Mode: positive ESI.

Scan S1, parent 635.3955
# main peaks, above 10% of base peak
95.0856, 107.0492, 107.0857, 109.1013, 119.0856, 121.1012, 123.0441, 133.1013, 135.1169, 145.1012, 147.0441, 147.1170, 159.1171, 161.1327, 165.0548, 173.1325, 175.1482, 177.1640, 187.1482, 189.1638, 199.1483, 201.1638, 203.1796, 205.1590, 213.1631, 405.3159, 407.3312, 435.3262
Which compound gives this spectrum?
C39H55O7+; most likely C39H54O7 as [M+H]+. No structure assigned. Confidence 0.98. Eluted at 299 s.
Peak formulas, by exact mass: m/z 435.3262 C30H43O2+ | m/z 407.3312 C29H43O+ | m/z 405.3159 C29H41O+ | m/z 213.1631 C16H21+ | m/z 205.1590 C14H21O+ | m/z 203.1796 C15H23+ | m/z 201.1638 C15H21+ | m/z 199.1483 C15H19+ | m/z 189.1638 C14H21+ | m/z 187.1482 C14H19+ | m/z 177.1640 C13H21+ | m/z 175.1482 C13H19+ | m/z 173.1325 C13H17+ | m/z 165.0548 C9H9O3+ | m/z 161.1327 C12H17+ | m/z 159.1171 C12H15+ | m/z 147.1170 C11H15+ | m/z 147.0441 C9H7O2+ | m/z 145.1012 C11H13+ | m/z 135.1169 C10H15+ | m/z 133.1013 C10H13+ | m/z 123.0441 C7H7O2+ | m/z 121.1012 C9H13+ | m/z 119.0856 C9H11+ | m/z 109.1013 C8H13+ | m/z 107.0857 C8H11+ | m/z 107.0492 C7H7O+ | m/z 95.0856 C7H11+

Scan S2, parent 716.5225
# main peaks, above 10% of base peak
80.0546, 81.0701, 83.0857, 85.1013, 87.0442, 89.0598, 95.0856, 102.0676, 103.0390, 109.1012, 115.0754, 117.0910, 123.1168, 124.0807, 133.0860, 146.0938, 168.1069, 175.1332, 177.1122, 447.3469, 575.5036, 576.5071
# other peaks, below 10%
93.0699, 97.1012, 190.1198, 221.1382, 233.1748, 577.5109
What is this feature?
PE 34:2, C39H74NO8P, [M+H]+; phosphatidylethanolamine by its class-specific fragments. Eluted at 336 s.
Peak formulas, by exact mass: m/z 575.5036 C37H67O4+ | m/z 447.3469 C28H47O4+ | m/z 233.1748 C12H25O4+ | m/z 175.1332 C9H19O3+ | m/z 123.1168 C9H15+ | m/z 117.0910 C6H13O2+ | m/z 115.0754 C6H11O2+ | m/z 109.1012 C8H13+ | m/z 103.0390 C4H7O3+ | m/z 97.1012 C7H13+ | m/z 95.0856 C7H11+ | m/z 93.0699 C7H9+ | m/z 87.0442 C4H7O2+ | m/z 85.1013 C6H13+ | m/z 83.0857 C6H11+ | m/z 81.0701 C6H9+

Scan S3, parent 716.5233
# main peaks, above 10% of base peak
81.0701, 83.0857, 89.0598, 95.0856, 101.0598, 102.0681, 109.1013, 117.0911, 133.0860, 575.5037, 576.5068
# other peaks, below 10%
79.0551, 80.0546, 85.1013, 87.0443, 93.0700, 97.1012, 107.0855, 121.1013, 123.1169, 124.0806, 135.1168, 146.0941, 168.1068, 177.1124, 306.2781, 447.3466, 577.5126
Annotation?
[M+H]+ of PE 34:2, C39H74NO8P (rule-based lipid annotation). Eluted at 313 s.
Peak formulas, by exact mass: m/z 575.5037 C37H67O4+ | m/z 447.3466 C28H47O4+ | m/z 306.2781 C20H36NO+ | m/z 135.1168 C10H15+ | m/z 123.1169 C9H15+ | m/z 121.1013 C9H13+ | m/z 117.0911 C6H13O2+ | m/z 109.1013 C8H13+ | m/z 107.0855 C8H11+ | m/z 101.0598 C5H9O2+ | m/z 97.1012 C7H13+ | m/z 95.0856 C7H11+ | m/z 93.0700 C7H9+ | m/z 87.0443 C4H7O2+ | m/z 85.1013 C6H13+ | m/z 83.0857 C6H11+ | m/z 81.0701 C6H9+ | m/z 79.0551 C6H7+

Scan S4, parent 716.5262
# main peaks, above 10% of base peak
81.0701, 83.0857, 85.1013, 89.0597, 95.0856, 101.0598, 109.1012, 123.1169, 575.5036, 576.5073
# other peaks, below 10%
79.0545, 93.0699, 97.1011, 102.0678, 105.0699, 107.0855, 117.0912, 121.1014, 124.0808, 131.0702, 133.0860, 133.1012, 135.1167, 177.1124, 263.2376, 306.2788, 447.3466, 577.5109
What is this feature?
[M+H]+ of PE 34:2, C39H74NO8P (rule-based lipid annotation). Eluted at 307 s.
Peak formulas, by exact mass: m/z 575.5036 C37H67O4+ | m/z 447.3466 C28H47O4+ | m/z 306.2788 C20H36NO+ | m/z 263.2376 C18H31O+ | m/z 135.1167 C10H15+ | m/z 133.1012 C10H13+ | m/z 131.0702 C6H11O3+ | m/z 123.1169 C9H15+ | m/z 121.1014 C9H13+ | m/z 117.0912 C6H13O2+ | m/z 109.1012 C8H13+ | m/z 107.0855 C8H11+ | m/z 105.0699 C8H9+ | m/z 101.0598 C5H9O2+ | m/z 97.1011 C7H13+ | m/z 95.0856 C7H11+ | m/z 93.0699 C7H9+ | m/z 85.1013 C6H13+ | m/z 83.0857 C6H11+ | m/z 81.0701 C6H9+ | m/z 79.0545 C6H7+

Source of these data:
Source: Zea mays
Mass spectrometer: Q-Exactive
Preparation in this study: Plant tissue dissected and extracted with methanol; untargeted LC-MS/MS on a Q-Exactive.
Extract: methanol
Material: corn plant tissue
Treatment: untreated control
Study: Corn-Bacillus Interaction V
